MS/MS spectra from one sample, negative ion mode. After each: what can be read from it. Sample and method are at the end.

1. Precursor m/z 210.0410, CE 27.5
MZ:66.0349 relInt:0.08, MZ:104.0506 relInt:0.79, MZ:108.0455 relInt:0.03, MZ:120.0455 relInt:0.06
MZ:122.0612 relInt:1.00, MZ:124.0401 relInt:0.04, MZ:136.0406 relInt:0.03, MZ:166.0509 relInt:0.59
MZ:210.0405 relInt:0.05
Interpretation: Fragments: 166.0509 C8H8NO3-, 122.0612 C7H8NO-, 104.0506 C7H6N-. Likely formula C9H9NO5 ([M-H]-, ion C9H8NO5-).
Ranked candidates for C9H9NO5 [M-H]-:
- O=CC(C(=O)O)=C1C=CNC(C(=O)O)C1 (12%)
- Betalamic acid, O=CC=C1C=C(C(=O)O)NC(C(=O)O)C1 (11%)
- O=C(O)C(=O)C=CC1=CNC(C(=O)O)C1 (4%)
- not listed (73%)

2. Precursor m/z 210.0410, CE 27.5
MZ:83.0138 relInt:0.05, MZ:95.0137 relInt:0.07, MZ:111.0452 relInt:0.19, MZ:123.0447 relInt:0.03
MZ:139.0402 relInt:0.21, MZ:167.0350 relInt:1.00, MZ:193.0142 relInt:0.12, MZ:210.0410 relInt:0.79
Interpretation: Assigned ions: 193.0142 C9H5O5-, 167.0350 C8H7O4-, 139.0402 C7H7O3-, 111.0452 C6H7O2-. Likely formula C9H9NO5 ([M-H]-, ion C9H8NO5-).

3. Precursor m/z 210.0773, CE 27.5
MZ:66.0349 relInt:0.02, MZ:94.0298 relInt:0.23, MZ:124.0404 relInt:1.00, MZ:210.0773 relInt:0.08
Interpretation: Ion formula C10H12NO4-; adduct and structure open.

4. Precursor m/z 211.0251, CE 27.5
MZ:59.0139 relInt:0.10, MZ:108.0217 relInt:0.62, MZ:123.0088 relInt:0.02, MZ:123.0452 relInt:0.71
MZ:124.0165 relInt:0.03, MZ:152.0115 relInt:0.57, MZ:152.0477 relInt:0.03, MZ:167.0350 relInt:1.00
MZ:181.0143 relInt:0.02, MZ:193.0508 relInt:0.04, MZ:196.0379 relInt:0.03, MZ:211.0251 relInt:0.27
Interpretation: Likely formula C9H8O6 ([M-H]-, ion C9H7O6-). Likely class: Benzene and substituted derivatives.
Ranked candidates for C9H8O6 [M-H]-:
- 4-(carboxymethyl)-2,5-dihydroxybenzoic acid, O=C(O)Cc1cc(O)c(C(=O)O)cc1O (35%)
- O=C(O)C(C(=O)O)c1ccc(O)c(O)c1 (in silico) (6%)
- 2-(carboxymethyl)-4,5-dihydroxybenzoic acid, O=C(O)Cc1cc(O)c(O)cc1C(=O)O (5%)
- not listed (54%)

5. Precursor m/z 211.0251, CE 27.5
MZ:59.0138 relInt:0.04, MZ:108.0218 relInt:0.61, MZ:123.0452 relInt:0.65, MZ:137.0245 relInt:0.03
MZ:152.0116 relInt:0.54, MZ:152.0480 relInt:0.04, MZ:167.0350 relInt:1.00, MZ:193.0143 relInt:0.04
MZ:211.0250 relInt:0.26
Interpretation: Peaks explained: 167.0350 C8H7O4-, 123.0452 C7H7O2-. Likely formula C9H8O6 ([M-H]-, ion C9H7O6-). Likely class: Benzene and substituted derivatives.
Ranked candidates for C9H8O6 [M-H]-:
- 4-(carboxymethyl)-2,5-dihydroxybenzoic acid, O=C(O)Cc1cc(O)c(C(=O)O)cc1O (35%)
- O=C(O)C(C(=O)O)c1ccc(O)c(O)c1 (in silico) (6%)
- 2-(carboxymethyl)-4,5-dihydroxybenzoic acid, O=C(O)Cc1cc(O)c(O)cc1C(=O)O (5%)
- not listed (54%)

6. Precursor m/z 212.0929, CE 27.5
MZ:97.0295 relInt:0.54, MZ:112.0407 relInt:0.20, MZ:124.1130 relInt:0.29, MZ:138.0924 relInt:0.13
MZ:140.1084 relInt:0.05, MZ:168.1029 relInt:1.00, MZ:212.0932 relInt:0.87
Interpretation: Fragment formulas: 168.1029 C9H14NO2-, 97.0295 C5H5O2-. Ion formula C10H14NO4-; adduct and structure open.

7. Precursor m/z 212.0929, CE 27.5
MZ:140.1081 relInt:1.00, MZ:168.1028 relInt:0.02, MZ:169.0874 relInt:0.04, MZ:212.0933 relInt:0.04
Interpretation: Ion formula C10H14NO4-; adduct and structure open.

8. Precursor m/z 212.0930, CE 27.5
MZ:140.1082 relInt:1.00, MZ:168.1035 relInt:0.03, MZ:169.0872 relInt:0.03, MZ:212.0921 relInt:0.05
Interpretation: Ion formula C10H14NO4-; adduct and structure open.

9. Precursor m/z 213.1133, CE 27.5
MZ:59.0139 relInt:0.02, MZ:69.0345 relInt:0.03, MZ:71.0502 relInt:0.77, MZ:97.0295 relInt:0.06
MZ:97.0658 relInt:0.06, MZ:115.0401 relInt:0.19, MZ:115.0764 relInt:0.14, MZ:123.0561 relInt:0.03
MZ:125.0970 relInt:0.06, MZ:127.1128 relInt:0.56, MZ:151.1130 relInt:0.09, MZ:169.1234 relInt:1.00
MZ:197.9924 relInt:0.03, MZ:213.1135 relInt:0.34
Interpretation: Likely formula C11H18O4 ([M-H]-, ion C11H17O4-).

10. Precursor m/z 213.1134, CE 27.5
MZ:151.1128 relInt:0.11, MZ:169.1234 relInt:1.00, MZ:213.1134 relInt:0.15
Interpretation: Likely formula C11H18O4 ([M-H]-, ion C11H17O4-).

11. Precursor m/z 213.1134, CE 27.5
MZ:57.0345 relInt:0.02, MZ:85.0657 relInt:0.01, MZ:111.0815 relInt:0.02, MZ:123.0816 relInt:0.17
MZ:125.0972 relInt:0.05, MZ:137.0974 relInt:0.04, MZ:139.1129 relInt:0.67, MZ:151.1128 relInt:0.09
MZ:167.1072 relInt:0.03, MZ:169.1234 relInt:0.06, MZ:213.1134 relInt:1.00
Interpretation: Main product ions: 139.1129 C9H15O-, 123.0816 C8H11O-. Likely formula C11H18O4 ([M-H]-, ion C11H17O4-).

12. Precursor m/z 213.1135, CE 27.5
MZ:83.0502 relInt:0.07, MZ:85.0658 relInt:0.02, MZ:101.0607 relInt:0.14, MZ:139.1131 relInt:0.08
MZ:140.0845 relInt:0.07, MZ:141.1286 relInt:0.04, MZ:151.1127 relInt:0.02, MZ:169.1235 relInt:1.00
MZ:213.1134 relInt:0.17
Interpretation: Fragments: 169.1235 C10H17O2-, 101.0607 C5H9O2-. Likely formula C11H18O4 ([M-H]-, ion C11H17O4-).

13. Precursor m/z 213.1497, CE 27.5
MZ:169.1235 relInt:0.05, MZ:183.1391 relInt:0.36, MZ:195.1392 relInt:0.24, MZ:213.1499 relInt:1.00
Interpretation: Main product ions: 195.1392 C12H19O2-, 183.1391 C11H19O2-, 169.1235 C10H17O2-. Ion formula C12H21O3-; adduct and structure open.

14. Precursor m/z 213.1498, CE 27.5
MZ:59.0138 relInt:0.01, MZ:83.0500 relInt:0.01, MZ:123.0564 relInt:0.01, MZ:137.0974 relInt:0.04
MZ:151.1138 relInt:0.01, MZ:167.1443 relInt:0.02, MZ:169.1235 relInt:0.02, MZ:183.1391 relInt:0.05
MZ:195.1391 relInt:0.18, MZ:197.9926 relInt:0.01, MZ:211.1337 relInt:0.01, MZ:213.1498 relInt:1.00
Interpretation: Peaks explained: 195.1391 C12H19O2-, 183.1391 C11H19O2-, 167.1443 C11H19O-, 137.0974 C9H13O-. Ion formula C12H21O3-; adduct and structure open.

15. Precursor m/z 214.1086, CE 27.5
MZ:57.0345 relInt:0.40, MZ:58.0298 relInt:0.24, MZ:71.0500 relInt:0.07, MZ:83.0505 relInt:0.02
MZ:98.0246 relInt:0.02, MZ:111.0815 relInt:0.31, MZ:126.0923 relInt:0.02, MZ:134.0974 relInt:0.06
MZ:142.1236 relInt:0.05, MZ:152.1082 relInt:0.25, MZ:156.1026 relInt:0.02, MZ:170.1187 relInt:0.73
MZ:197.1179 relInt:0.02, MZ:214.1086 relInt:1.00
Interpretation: Assigned ions: 170.1187 C9H16NO2-, 111.0815 C7H11O-, 57.0345 C3H5O-. Ion formula C10H16NO4-; adduct and structure open.

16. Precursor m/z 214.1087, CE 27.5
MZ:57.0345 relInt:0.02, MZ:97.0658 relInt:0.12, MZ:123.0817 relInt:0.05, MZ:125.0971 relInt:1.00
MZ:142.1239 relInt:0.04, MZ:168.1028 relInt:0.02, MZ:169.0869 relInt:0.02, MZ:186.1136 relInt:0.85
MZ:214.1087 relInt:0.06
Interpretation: Ion formula C10H16NO4-; adduct and structure open. Likely class: Fatty Acyls.

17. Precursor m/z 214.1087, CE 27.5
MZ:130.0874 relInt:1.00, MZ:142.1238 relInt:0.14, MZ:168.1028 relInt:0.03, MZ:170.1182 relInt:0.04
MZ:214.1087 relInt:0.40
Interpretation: Ion formula C10H16NO4-; adduct and structure open. Likely class: Carboxylic acids and derivatives.

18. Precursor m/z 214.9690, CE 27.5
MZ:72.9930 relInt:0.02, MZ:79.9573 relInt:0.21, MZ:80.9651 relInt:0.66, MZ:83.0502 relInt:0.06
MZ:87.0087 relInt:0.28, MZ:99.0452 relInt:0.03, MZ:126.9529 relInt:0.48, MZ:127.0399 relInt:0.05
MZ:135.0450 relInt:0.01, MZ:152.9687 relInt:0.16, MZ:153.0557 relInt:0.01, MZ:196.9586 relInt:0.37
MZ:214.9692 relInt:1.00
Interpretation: Ion formula C4H7O6S2-; adduct and structure open.

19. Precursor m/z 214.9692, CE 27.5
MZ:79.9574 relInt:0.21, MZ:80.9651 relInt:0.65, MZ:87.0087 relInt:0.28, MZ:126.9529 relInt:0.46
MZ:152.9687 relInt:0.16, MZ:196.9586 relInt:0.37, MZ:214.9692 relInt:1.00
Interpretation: Ion formula C4H7O6S2-; adduct and structure open.

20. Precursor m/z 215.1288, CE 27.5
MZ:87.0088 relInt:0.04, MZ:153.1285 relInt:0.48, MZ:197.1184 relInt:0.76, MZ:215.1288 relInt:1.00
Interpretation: Ion formula C11H19O4-; adduct and structure open. Likely class: Fatty Acyls.

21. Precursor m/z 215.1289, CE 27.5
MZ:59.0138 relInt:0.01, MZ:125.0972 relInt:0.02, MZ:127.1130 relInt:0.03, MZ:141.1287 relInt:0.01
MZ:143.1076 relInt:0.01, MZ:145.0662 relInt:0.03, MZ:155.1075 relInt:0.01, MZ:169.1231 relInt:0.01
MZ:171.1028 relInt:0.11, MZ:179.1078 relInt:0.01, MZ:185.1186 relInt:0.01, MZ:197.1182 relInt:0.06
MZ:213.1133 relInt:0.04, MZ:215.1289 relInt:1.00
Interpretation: Ion formula C11H19O4-; adduct and structure open.

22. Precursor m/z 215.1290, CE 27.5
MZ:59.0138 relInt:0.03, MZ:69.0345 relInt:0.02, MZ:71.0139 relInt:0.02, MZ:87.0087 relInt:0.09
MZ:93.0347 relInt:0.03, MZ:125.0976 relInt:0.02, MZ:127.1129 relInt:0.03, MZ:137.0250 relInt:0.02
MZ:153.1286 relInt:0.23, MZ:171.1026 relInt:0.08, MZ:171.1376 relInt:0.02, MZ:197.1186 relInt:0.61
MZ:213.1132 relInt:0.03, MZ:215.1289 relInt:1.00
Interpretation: Ion formula C11H19O4-; adduct and structure open. Likely class: Fatty Acyls.

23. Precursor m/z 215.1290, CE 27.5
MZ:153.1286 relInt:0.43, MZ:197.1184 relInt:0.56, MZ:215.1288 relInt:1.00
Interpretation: Ion formula C11H19O4-; adduct and structure open. Likely class: Fatty Acyls.

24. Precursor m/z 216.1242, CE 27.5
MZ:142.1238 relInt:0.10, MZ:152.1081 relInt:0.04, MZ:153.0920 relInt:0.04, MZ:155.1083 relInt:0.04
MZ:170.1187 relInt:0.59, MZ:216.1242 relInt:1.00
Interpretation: Fragments: 170.1187 C9H16NO2-, 155.1083 C9H15O2-, 153.0920 C9H13O2-, 152.1081 C9H14NO-, 142.1238 C8H16NO-. Ion formula C10H18NO4-; adduct and structure open.

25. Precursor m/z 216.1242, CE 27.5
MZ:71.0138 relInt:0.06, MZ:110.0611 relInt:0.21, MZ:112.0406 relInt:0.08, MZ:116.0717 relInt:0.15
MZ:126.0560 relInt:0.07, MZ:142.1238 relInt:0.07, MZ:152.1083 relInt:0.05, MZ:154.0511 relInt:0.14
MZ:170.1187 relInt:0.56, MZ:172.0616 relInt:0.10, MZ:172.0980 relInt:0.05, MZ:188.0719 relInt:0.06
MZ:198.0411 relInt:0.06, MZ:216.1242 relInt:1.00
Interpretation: Peaks explained: 170.1187 C9H16NO2-, 154.0511 C7H8NO3-, 116.0717 C5H10NO2-, 110.0611 C6H8NO-. Ion formula C10H18NO4-; adduct and structure open.

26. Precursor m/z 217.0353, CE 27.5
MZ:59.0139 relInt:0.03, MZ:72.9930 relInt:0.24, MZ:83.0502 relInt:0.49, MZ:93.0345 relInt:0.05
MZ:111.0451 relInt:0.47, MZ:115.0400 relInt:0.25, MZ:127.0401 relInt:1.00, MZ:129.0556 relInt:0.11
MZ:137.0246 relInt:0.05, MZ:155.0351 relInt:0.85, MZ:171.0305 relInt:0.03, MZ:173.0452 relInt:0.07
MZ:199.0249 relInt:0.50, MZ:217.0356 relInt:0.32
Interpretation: Fragments: 199.0249 C8H7O6-, 155.0351 C7H7O4-, 127.0401 C6H7O3-. Ion formula C8H9O7-; adduct and structure open.

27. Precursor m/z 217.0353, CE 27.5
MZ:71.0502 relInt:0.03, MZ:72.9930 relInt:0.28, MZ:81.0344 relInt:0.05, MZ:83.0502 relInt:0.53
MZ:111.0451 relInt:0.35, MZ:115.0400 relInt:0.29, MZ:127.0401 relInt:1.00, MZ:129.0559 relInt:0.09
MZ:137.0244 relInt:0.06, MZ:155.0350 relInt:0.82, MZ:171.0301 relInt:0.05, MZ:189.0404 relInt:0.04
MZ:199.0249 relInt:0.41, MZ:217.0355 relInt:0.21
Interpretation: Ion formula C8H9O7-; adduct and structure open.

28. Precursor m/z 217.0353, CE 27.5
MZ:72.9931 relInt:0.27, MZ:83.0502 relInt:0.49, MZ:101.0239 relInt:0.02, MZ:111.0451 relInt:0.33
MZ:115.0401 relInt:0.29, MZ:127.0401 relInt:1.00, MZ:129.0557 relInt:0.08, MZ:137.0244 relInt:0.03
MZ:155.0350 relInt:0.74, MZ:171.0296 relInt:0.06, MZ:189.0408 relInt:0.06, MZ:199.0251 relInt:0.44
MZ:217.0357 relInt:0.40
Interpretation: Ion formula C8H9O7-; adduct and structure open.

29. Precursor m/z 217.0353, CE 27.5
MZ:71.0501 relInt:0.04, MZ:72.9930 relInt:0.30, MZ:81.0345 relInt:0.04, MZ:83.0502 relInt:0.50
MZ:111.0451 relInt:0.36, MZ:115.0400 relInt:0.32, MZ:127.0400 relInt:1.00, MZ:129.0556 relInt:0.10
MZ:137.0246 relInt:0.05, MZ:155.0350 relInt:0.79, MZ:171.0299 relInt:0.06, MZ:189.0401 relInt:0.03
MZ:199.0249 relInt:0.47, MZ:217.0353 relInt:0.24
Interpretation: Main product ions: 199.0249 C8H7O6-, 155.0350 C7H7O4-, 127.0400 C6H7O3-, 115.0400 C5H7O3-, 111.0451 C6H7O2-, 83.0502 C5H7O-. Ion formula C8H9O7-; adduct and structure open.

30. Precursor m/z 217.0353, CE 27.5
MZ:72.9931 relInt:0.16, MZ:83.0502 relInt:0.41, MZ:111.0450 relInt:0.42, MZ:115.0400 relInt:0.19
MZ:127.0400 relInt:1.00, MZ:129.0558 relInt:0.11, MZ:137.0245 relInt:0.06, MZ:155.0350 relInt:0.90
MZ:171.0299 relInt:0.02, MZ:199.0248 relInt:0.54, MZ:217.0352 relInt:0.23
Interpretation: Ion formula C8H9O7-; adduct and structure open.

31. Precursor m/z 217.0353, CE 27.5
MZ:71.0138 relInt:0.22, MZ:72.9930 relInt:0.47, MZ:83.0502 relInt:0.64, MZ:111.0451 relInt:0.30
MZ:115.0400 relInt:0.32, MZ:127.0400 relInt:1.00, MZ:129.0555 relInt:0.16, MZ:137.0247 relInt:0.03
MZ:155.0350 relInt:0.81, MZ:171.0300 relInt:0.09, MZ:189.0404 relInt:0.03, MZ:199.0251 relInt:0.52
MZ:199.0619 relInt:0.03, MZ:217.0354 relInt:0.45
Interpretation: Ion formula C8H9O7-; adduct and structure open.

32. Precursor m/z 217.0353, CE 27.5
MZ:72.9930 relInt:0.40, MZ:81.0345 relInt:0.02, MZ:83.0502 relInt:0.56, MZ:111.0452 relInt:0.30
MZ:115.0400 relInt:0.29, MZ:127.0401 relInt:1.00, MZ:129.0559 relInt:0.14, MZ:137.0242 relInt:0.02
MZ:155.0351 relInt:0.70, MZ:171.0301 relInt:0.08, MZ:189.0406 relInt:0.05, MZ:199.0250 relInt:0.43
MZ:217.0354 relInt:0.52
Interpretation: Ion formula C8H9O7-; adduct and structure open.

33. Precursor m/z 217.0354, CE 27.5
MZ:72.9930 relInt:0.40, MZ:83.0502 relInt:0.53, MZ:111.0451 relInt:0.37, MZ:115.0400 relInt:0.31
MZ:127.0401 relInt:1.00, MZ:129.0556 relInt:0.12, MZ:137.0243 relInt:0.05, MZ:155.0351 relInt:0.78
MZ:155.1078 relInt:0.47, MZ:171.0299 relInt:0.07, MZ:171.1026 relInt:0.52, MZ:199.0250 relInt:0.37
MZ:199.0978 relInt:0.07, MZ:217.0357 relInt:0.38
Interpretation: Ion formula C8H9O7-; adduct and structure open.

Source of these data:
Species named by the depositors: Coptis chinensis
Mass spectrometer: Q Exactive
Title: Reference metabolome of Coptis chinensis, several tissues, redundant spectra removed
